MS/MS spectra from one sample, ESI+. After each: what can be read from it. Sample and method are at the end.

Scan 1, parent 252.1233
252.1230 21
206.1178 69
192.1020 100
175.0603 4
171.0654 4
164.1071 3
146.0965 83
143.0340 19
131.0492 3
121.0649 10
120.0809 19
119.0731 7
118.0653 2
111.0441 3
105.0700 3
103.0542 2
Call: [M+H]+ of C13H17NO4; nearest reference CC(Cc1ccccc1)NC(CC(=O)O)C(=O)O, or a close isomer. Eluted at 220 s.
Peaks:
- 252.1230: C13H18NO4+ precursor
- 192.1020: C11H14NO2+
- 164.1071: C10H14NO+
- 146.0965: C10H12N+
- 121.0649: C8H9O+
- 120.0809: C8H10N+
- 118.0653: C8H8N+
- 105.0700: C8H9+

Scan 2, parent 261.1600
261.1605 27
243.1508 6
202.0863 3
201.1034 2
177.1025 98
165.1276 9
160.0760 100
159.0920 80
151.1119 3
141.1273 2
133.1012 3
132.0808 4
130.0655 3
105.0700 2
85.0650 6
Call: [M+H]+ of C15H20N2O2. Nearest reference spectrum C5:0 Serotonin, CCCCC(=O)NCCc1c[nH]c2ccc(O)cc12; the fit is partial, so an isomer is as likely. Eluted at 362 s.
Peaks:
- 261.1605: C15H21N2O2+ precursor
- 177.1025: C10H13N2O+
- 160.0760: C10H10NO+
- 159.0920: C10H11N2+
- 132.0808: C9H10N+
- 85.0650: C5H9O+

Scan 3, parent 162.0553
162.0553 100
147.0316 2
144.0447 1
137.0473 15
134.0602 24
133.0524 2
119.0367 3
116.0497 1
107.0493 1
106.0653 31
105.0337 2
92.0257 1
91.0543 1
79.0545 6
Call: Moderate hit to 6-Amino-2H-chromen-2-one, Nc1ccc2oc(=O)ccc2c1; C9H7NO2 as [M+H]+. The formula is firmer than the structure. Eluted at 325 s.
Peaks:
- 162.0553: C9H8NO2+ precursor
- 144.0447: C9H6NO+
- 134.0602: C8H8NO+
- 116.0497: C8H6N+
- 106.0653: C7H8N+
- 105.0337: C7H5O+
- 91.0543: C7H7+
- 79.0545: C6H7+

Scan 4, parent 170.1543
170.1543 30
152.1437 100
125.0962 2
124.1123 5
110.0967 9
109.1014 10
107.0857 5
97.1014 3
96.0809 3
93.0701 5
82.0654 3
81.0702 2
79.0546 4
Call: [M+H]+, C10H19NO, C1CCN2CCCCC2C1CO, Lupinine [level 2]. Eluted at 335 s.
Peaks:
- 170.1543: C10H20NO+ precursor
- 152.1437: C10H18N+
- 124.1123: C8H14N+
- 110.0967: C7H12N+
- 96.0809: C6H10N+
- 93.0701: C7H9+
- 79.0546: C6H7+

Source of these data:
Source given for the study: environmental samples
Instrument: Q Exactive
Setting: coral reef, Moorea
Material: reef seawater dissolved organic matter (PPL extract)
Extract: solid-phase extraction (PPL)
Title: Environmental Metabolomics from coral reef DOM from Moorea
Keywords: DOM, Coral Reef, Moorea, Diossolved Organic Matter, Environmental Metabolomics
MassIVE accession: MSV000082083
